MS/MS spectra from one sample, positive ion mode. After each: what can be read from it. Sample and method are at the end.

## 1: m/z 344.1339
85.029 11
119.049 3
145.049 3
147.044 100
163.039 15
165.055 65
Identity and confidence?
C15H22NO8+; most likely C15H18O8 as [M+NH4]+. No structure assigned. Class: Organooxygen compounds. Retention time: 77 s.
Fragment ions: m/z 85.029 C4H5O2+; m/z 147.044 C9H7O2+; m/z 163.039 C9H7O3+; m/z 165.055 C9H9O3+
Structure candidates for C15H18O8 [M+NH4]+, most likely first: O=C(O)C=Cc1ccc(OC2OC(CO)C(O)C(O)C2O)cc1 30%; Coumaroyl Hexoside, O=C(C=Cc1ccc(O)cc1)OC1OC(CO)C(O)C(O)C1O 8%; O=C(O)C=Cc1ccccc1OC1OC(CO)C(O)C(O)C1O 5%; not listed 57%

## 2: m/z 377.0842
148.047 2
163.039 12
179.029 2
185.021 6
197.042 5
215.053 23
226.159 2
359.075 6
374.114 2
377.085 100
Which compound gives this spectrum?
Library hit: Chlorogenic Acid; C16H18O9; [M+Na]+; O=C(C=Cc1ccc(O)c(O)c1)OC1CC(O)(C(=O)O)CC(O)C1O. (Organooxygen compounds). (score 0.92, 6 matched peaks). Retention time: 91 s.
Fragment ions: m/z 163.039 C9H7O3+ caffeoyl acylium; m/z 185.021 C9H6NaO3+; m/z 197.042 C7H10NaO5+; m/z 215.053 C7H12NaO6+; m/z 359.075 C16H16NaO8+ loss of H2O; m/z 377.085 C16H18NaO9+ (precursor)

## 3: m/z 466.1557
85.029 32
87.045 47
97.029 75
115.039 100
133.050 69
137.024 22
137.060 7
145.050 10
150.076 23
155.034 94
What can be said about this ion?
Ion formula C18H28NO13+; adduct and structure open. Retention time: 93 s.
Fragment ions: m/z 85.029 C4H5O2+; m/z 87.045 C4H7O2+; m/z 97.029 C5H5O2+; m/z 115.039 C5H7O3+; m/z 133.050 C5H9O4+; m/z 137.024 C7H5O3+; m/z 137.060 C8H9O2+; m/z 145.050 C6H9O4+; m/z 150.076 C5H12NO4+; m/z 155.034 C7H7O4+

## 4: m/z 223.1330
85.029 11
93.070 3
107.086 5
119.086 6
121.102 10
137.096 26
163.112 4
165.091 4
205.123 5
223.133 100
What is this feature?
Ion formula C13H19O3+; adduct and structure open. Retention time: 94 s.
Fragment ions: m/z 85.029 C4H5O2+; m/z 93.070 C7H9+; m/z 107.086 C8H11+; m/z 119.086 C9H11+; m/z 121.102 C9H13+; m/z 137.096 C9H13O+ loss of C4H6O2; m/z 163.112 C11H15O+ loss of C2H4O2; m/z 165.091 C10H13O2+ loss of C3H6O; m/z 205.123 C13H17O2+ loss of H2O; m/z 223.133 C13H19O3+ (precursor)

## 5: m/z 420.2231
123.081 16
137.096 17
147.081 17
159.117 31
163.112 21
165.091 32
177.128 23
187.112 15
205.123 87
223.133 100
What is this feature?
C19H34NO9+; most likely C19H30O9 as [M+NH4]+. No structure assigned. Retention time: 97 s.
Fragment ions: m/z 123.081 C8H11O+; m/z 137.096 C9H13O+; m/z 147.081 C10H11O+; m/z 159.117 C12H15+; m/z 163.112 C11H15O+; m/z 165.091 C10H13O2+; m/z 177.128 C12H17O+; m/z 187.112 C13H15O+; m/z 205.123 C13H17O2+; m/z 223.133 C13H19O3+

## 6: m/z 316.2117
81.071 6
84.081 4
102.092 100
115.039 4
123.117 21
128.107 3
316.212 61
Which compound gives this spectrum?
C16H30NO5+; most likely C16H29NO5 as [M+H]+. No structure assigned. Class: Fatty Acyls. Retention time: 107 s.
Fragment ions: m/z 81.071 C6H9+; m/z 102.092 C5H12NO+; m/z 123.117 C9H15+; m/z 316.212 C16H30NO5+ (precursor)
Structure candidates for C16H29NO5 [M+H]+, most likely first: COC(=O)CCC(=O)OCCN1C(C)(C)CC(O)CC1(C)C 11%; CC1(C)CC(OC(=O)CCCC(=O)O)CC(C)(C)N1CCO (in silico) 3%; COC(=O)CCC(=O)OC1CC(C)(C)N(CCO)C(C)(C)C1 (in silico) 3%; not listed 83%

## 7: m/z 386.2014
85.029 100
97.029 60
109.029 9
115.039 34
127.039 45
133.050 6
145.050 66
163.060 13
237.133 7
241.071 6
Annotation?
C15H32NO10+; most likely C15H28O10 as [M+NH4]+. No structure assigned. Retention time: 107 s.
Fragment ions: m/z 85.029 C4H5O2+; m/z 97.029 C5H5O2+; m/z 109.029 C6H5O2+; m/z 115.039 C5H7O3+; m/z 127.039 C6H7O3+; m/z 133.050 C5H9O4+; m/z 145.050 C6H9O4+; m/z 163.060 C6H11O5+; m/z 237.133 C10H21O6+
Structure candidates for C15H28O10 [M+NH4]+, most likely first: CCCCOC1OC(COC2OCC(O)C(O)C2O)C(O)C(O)C1O (in silico) 7%; CCC(C)OC1OC(COC2OCC(O)C(O)C2O)C(O)C(O)C1O (in silico) 5%; CC(C)COC1OC(COC2OCC(O)C(O)C2O)C(O)C(O)C1O (in silico) 4%; not listed 84%

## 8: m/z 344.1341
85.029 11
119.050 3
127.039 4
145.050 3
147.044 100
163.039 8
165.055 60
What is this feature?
C15H22NO8+; most likely C15H18O8 as [M+NH4]+. No structure assigned. Class: Organooxygen compounds. Retention time: 126 s.
Fragment ions: m/z 85.029 C4H5O2+; m/z 147.044 C9H7O2+; m/z 163.039 C9H7O3+; m/z 165.055 C9H9O3+
Structure candidates for C15H18O8 [M+NH4]+, most likely first: O=C(O)C=Cc1ccc(OC2OC(CO)C(O)C(O)C2O)cc1 30%; Coumaroyl Hexoside, O=C(C=Cc1ccc(O)cc1)OC1OC(CO)C(O)C(O)C1O 8%; O=C(O)C=Cc1ccccc1OC1OC(CO)C(O)C(O)C1O 5%; not listed 57%

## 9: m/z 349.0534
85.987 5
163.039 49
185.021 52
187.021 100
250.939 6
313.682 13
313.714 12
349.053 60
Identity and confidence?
C14H14NaO9+; most likely C14H14O9 as [M+Na]+. No structure assigned. Class: Cinnamic acids and derivatives. Retention time: 155 s.
Fragment ions: m/z 163.039 C9H7O3+; m/z 185.021 C9H6NaO3+; m/z 187.021 C5H8NaO6+; m/z 349.053 C14H14NaO9+ (precursor)
Structure candidates for C14H14O9 [M+Na]+, most likely first: COC(=O)C(OC(=O)C=Cc1ccc(O)c(O)c1)C(O)C(=O)O 6%; O=C(O)CC(O)C(OC(=O)C=Cc1ccc(O)c(O)c1)C(=O)O (in silico) 4%; not listed 90%

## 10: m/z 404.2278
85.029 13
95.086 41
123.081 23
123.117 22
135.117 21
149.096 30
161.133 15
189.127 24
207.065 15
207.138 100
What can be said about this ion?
C19H34NO8+; most likely C19H30O8 as [M+NH4]+. No structure assigned. Retention time: 172 s.
Fragment ions: m/z 85.029 C4H5O2+; m/z 95.086 C7H11+; m/z 123.081 C8H11O+; m/z 123.117 C9H15+; m/z 135.117 C10H15+; m/z 149.096 C10H13O+; m/z 161.133 C12H17+; m/z 189.127 C13H17O+; m/z 207.065 C11H11O4+; m/z 207.138 C13H19O2+

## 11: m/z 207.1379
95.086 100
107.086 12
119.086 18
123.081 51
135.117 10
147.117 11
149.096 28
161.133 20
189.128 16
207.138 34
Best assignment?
Ion formula C13H19O2+; adduct and structure open. Retention time: 182 s.
Fragment ions: m/z 95.086 C7H11+; m/z 107.086 C8H11+; m/z 119.086 C9H11+ loss of C4H8O2; m/z 123.081 C8H11O+ loss of C5H8O; m/z 135.117 C10H15+ loss of C3H4O2; m/z 147.117 C11H15+ loss of C2H4O2; m/z 149.096 C10H13O+ loss of C3H6O; m/z 161.133 C12H17+ loss of CH2O2; m/z 189.128 C13H17O+ loss of H2O; m/z 207.138 C13H19O2+ (precursor)

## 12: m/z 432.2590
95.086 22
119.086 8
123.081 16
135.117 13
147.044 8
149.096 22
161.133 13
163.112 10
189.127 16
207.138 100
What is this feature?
C21H38NO8+; most likely C21H34O8 as [M+NH4]+. No structure assigned. Retention time: 182 s.
Fragment ions: m/z 95.086 C7H11+; m/z 119.086 C9H11+; m/z 123.081 C8H11O+; m/z 135.117 C10H15+; m/z 147.044 C9H7O2+; m/z 149.096 C10H13O+; m/z 161.133 C12H17+; m/z 163.112 C11H15O+; m/z 189.127 C13H17O+; m/z 207.138 C13H19O2+

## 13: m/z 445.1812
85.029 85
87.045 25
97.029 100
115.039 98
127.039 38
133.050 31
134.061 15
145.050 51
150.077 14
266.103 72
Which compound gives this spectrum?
C19H29N2O10+; most likely C19H25NO10 as [M+NH4]+. No structure assigned. Retention time: 183 s.
Fragment ions: m/z 85.029 C4H5O2+; m/z 87.045 C4H7O2+; m/z 97.029 C5H5O2+; m/z 115.039 C5H7O3+; m/z 127.039 C6H7O3+; m/z 133.050 C5H9O4+; m/z 134.061 C8H8NO+; m/z 145.050 C6H9O4+; m/z 150.077 C5H12NO4+; m/z 266.103 C13H16NO5+
Structure candidates for C19H25NO10 [M+NH4]+, most likely first: Vicianin, N#CC(OC1OC(COC2OCC(O)C(O)C2O)C(O)C(O)C1O)c1ccccc1 10%; not listed 90%

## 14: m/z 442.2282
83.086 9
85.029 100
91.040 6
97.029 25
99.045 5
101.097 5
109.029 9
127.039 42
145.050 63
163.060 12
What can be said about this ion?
C18H36NO11+; most likely C18H32O11 as [M+NH4]+. No structure assigned. Class: Fatty Acyls. Retention time: 183 s.
Fragment ions: m/z 83.086 C6H11+; m/z 85.029 C4H5O2+; m/z 91.040 C3H7O3+; m/z 97.029 C5H5O2+; m/z 99.045 C5H7O2+; m/z 101.097 C6H13O+; m/z 109.029 C6H5O2+; m/z 127.039 C6H7O3+; m/z 145.050 C6H9O4+; m/z 163.060 C6H11O5+

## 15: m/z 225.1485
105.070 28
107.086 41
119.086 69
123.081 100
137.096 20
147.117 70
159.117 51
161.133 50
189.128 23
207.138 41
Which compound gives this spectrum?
Ion formula C13H21O3+; adduct and structure open. Retention time: 189 s.
Fragment ions: m/z 105.070 C8H9+; m/z 107.086 C8H11+; m/z 119.086 C9H11+; m/z 123.081 C8H11O+; m/z 137.096 C9H13O+ loss of C4H8O2; m/z 147.117 C11H15+ loss of C2H6O3; m/z 159.117 C12H15+ loss of CH6O3; m/z 161.133 C12H17+ loss of CH2O2 + H2O; m/z 189.128 C13H17O+ loss of 2 H2O; m/z 207.138 C13H19O2+ loss of H2O

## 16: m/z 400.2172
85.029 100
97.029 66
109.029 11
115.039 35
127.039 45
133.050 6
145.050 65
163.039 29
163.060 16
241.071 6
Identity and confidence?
C16H34NO10+; most likely C16H30O10 as [M+NH4]+. No structure assigned. Class: Fatty Acyls. Retention time: 190 s.
Fragment ions: m/z 85.029 C4H5O2+; m/z 97.029 C5H5O2+; m/z 109.029 C6H5O2+; m/z 115.039 C5H7O3+; m/z 127.039 C6H7O3+; m/z 133.050 C5H9O4+; m/z 145.050 C6H9O4+; m/z 163.039 C9H7O3+; m/z 163.060 C6H11O5+
Structure candidates for C16H30O10 [M+NH4]+, most likely first: CC(C)CCOC1OC(COC2OCC(O)C(O)C2O)C(O)C(O)C1O 13%; CCCCCOC1OC(COC2OCC(O)C(O)C2O)C(O)C(O)C1O (in silico) 7%; not listed 80%

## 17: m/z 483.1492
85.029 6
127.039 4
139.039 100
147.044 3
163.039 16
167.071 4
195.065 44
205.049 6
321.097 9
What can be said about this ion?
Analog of Catechin 3-O-glucose (OCC1OC(OC2Cc3c(O)cc(O)cc3OC2c2ccc(O)c(O)c2)C(O)C(O)C1O); mass difference +30.0106, +CH2O. Likely C22H26O12, observed as [M+H]+. The formula is firmer than the structure. Retention time: 195 s.
Fragment ions: m/z 85.029 C4H5O2+; m/z 127.039 C6H7O3+; m/z 139.039 C7H7O3+; m/z 147.044 C9H7O2+; m/z 163.039 C9H7O3+; m/z 167.071 C9H11O3+; m/z 195.065 C10H11O4+; m/z 205.049 C11H9O4+; m/z 321.097 C16H17O7+

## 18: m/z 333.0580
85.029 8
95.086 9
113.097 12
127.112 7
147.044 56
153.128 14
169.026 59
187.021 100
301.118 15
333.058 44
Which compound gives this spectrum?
C14H14NaO8+; most likely C14H14O8 as [M+Na]+. No structure assigned. Class: Cinnamic acids and derivatives. Retention time: 197 s.
Fragment ions: m/z 85.029 C4H5O2+; m/z 95.086 C7H11+; m/z 147.044 C9H7O2+; m/z 169.026 C9H6NaO2+; m/z 187.021 C5H8NaO6+; m/z 333.058 C14H14NaO8+ (precursor)
Structure candidates for C14H14O8 [M+Na]+, most likely first: Mono-trans-p-coumaroylmesotartaric acid, O=C(O)CC(O)C(OC(=O)C=Cc1ccc(O)cc1)C(=O)O 12%; not listed 88%

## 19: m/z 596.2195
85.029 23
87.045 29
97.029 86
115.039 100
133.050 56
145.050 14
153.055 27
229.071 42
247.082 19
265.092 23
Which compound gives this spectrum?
C24H38NO16+; most likely C24H34O16 as [M+NH4]+. No structure assigned. Retention time: 200 s.
Fragment ions: m/z 85.029 C4H5O2+; m/z 87.045 C4H7O2+; m/z 97.029 C5H5O2+; m/z 115.039 C5H7O3+; m/z 133.050 C5H9O4+; m/z 145.050 C6H9O4+; m/z 153.055 C8H9O3+; m/z 229.071 C10H13O6+; m/z 247.082 C10H15O7+; m/z 265.092 C10H17O8+

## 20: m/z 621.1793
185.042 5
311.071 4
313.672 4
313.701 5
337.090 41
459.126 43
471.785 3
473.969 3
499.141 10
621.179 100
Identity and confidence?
C27H34NaO15+; most likely C27H34O15 as [M+Na]+. No structure assigned. Class: Flavonoids. This ion alone may not settle the call. Retention time: 201 s.
Fragment ions: m/z 185.042 C6H10NaO5+; m/z 311.071 C21H11O3+; m/z 337.090 C14H18NaO8+; m/z 459.126 C21H24NaO10+; m/z 621.179 C27H34NaO15+ (precursor)

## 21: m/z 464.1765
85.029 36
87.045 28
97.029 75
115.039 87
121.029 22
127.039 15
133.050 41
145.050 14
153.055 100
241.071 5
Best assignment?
Level 3: C19H26O12 | [M+NH4]+ | Gaultherin or isomer | COC(=O)c1ccccc1OC1OC(COC2OCC(O)C(O)C2O)C(O)C(O)C1O. Class: Organic oxygen compounds / Organooxygen compounds. Retention time: 201 s.
Fragment ions: m/z 85.029 C4H5O2+; m/z 87.045 C4H7O2+; m/z 97.029 C5H5O2+; m/z 115.039 C5H7O3+; m/z 121.029 C7H5O2+; m/z 127.039 C6H7O3+; m/z 133.050 C5H9O4+; m/z 145.050 C6H9O4+; m/z 153.055 C8H9O3+; m/z 241.071 C11H13O6+

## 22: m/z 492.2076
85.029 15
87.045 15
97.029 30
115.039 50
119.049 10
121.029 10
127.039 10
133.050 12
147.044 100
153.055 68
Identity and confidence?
Formula C21H30O12 ([M+NH4]+), rings plus double bonds: 7. No structure assigned. Retention time: 201 s.
Fragment ions: m/z 85.029 C4H5O2+; m/z 87.045 C4H7O2+; m/z 97.029 C5H5O2+; m/z 115.039 C5H7O3+; m/z 119.049 C8H7O+; m/z 121.029 C7H5O2+; m/z 127.039 C6H7O3+; m/z 133.050 C5H9O4+; m/z 147.044 C9H7O2+; m/z 153.055 C8H9O3+

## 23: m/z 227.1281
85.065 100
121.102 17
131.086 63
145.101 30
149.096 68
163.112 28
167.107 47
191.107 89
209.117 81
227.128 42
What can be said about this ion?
[M+H]+ of C12H18O4. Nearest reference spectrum 12-hydroxyjasmonic acid, O=C(O)CC1CCC(=O)C1CC=CCCO; the fit is partial, so an isomer is as likely. (Fatty Acyls). Retention time: 203 s.
Fragment ions: m/z 85.065 C5H9O+; m/z 121.102 C9H13+; m/z 131.086 C10H11+ loss of C2H8O4; m/z 145.101 C11H13+ loss of CH6O4; m/z 149.096 C10H13O+ loss of C2H6O3; m/z 163.112 C11H15O+ loss of CH2O2 + H2O; m/z 167.107 C10H15O2+ loss of C2H4O2; m/z 191.107 C12H15O2+ loss of 2 H2O; m/z 209.117 C12H17O3+ loss of H2O; m/z 227.128 C12H19O4+ (precursor)

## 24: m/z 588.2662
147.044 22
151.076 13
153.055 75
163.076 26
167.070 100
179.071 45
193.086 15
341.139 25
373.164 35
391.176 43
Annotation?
C27H42NO13+; most likely C27H38O13 as [M+NH4]+. No structure assigned. Class: Lignan glycosides. Retention time: 215 s.
Fragment ions: m/z 147.044 C9H7O2+; m/z 151.076 C9H11O2+; m/z 153.055 C8H9O3+; m/z 163.076 C10H11O2+; m/z 167.070 C9H11O3+; m/z 179.071 C10H11O3+; m/z 193.086 C11H13O3+; m/z 391.176 C21H27O7+

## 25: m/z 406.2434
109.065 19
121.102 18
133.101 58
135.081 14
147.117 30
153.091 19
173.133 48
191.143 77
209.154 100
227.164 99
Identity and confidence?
C19H36NO8+; most likely C19H32O8 as [M+NH4]+. No structure assigned. Retention time: 219 s.
Fragment ions: m/z 109.065 C7H9O+; m/z 121.102 C9H13+; m/z 133.101 C10H13+; m/z 135.081 C9H11O+; m/z 147.117 C11H15+; m/z 153.091 C9H13O2+; m/z 173.133 C13H17+; m/z 191.143 C13H19O+; m/z 209.154 C13H21O2+; m/z 227.164 C13H23O3+

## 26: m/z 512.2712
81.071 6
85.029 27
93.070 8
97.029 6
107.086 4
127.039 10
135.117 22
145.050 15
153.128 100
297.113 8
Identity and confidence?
C22H42NO12+; most likely C22H38O12 as [M+NH4]+. No structure assigned. Retention time: 221 s.
Fragment ions: m/z 81.071 C6H9+; m/z 85.029 C4H5O2+; m/z 93.070 C7H9+; m/z 97.029 C5H5O2+; m/z 107.086 C8H11+; m/z 127.039 C6H7O3+; m/z 135.117 C10H15+; m/z 145.050 C6H9O4+; m/z 153.128 C10H17O+

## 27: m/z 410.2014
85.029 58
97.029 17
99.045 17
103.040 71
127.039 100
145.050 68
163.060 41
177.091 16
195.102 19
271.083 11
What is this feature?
C17H32NO10+; most likely C17H28O10 as [M+NH4]+. No structure assigned. Class: Saccharolipids. Retention time: 223 s.
Fragment ions: m/z 85.029 C4H5O2+; m/z 97.029 C5H5O2+; m/z 99.045 C5H7O2+; m/z 103.040 C4H7O3+; m/z 127.039 C6H7O3+; m/z 145.050 C6H9O4+; m/z 163.060 C6H11O5+; m/z 177.091 C11H13O2+; m/z 195.102 C11H15O3+
Structure candidates for C17H28O10 [M+NH4]+, most likely first: C=C(C)CCOC1OC(COC(=O)CC(C)(O)CC(=O)O)C(O)C(O)C1O (in silico) 17%; not listed 83%

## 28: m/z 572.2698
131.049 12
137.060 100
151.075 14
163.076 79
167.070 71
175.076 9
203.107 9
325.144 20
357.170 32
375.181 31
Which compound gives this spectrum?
C27H42NO12+; most likely C27H38O12 as [M+NH4]+. No structure assigned. Class: Lignan glycosides. Retention time: 223 s.
Fragment ions: m/z 131.049 C9H7O+; m/z 137.060 C8H9O2+; m/z 151.075 C9H11O2+; m/z 163.076 C10H11O2+; m/z 167.070 C9H11O3+; m/z 175.076 C11H11O2+; m/z 203.107 C13H15O2+; m/z 375.181 C21H27O6+
Structure candidates for C27H38O12 [M+NH4]+, most likely first: COc1cc(CC(COC2OC(CO)C(O)C(O)C2O)C(CO)Cc2cc(OC)c(O)c(OC)c2)ccc1O (in silico) 11%; COc1cc(CC(CO)C(COC2OC(CO)C(O)C(O)C2O)Cc2cc(OC)c(O)c(OC)c2)ccc1O (in silico) 6%; not listed 83%

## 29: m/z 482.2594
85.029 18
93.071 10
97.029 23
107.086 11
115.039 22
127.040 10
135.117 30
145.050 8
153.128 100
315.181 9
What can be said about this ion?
C21H40NO11+; most likely C21H36O11 as [M+NH4]+. No structure assigned. Retention time: 225 s.
Fragment ions: m/z 85.029 C4H5O2+; m/z 93.071 C7H9+; m/z 97.029 C5H5O2+; m/z 107.086 C8H11+; m/z 115.039 C5H7O3+; m/z 127.040 C6H7O3+; m/z 135.117 C10H15+; m/z 145.050 C6H9O4+; m/z 153.128 C10H17O+; m/z 315.181 C16H27O6+
Structure candidates for C21H36O11 [M+NH4]+, most likely first: C=CC1(C)CCC(C(C)(C)OC2OC(COC3OCC(O)(CO)C3O)C(O)C(O)C2O)O1 13%; CC1(C)C2CCC(O)(COC3OC(COC4OCC(O)(CO)C4O)C(O)C(O)C3O)C1C2 4%; CC1(C)OC2(C)CCC1CC2OC1OC(COC2OCC(O)(CO)C2O)C(O)C(O)C1O 4%; Linalool oxide D 3-[apiosyl-(1->6)-glucoside], C=CC1(C)CCC(OC2OC(COC3OCC(O)(CO)C3O)C(O)C(O)C2O)C(C)(C)O1 4%; not listed 75%

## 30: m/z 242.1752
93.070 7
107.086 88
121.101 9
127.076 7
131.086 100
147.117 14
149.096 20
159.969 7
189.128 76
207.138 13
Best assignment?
Ion formula C13H24NO3+; adduct and structure open. Retention time: 228 s.
Fragment ions: m/z 93.070 C7H9+; m/z 107.086 C8H11+; m/z 121.101 C9H13+; m/z 127.076 C7H11O2+; m/z 131.086 C10H11+; m/z 147.117 C11H15+ loss of C2H9NO3; m/z 149.096 C10H13O+ loss of C3H11NO2; m/z 189.128 C13H17O+ loss of 2 H2O + NH3; m/z 207.138 C13H19O2+ loss of H2O + NH3

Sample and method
Source: Psychotria insularum
MS platform: Q Exactive
Preparation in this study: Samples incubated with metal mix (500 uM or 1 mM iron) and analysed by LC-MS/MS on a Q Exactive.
Treatment: metal mix with iron, 1 mM
Material: leaf extract
Dose: 1 mM
Dataset: 10142020 Fe binding compounds
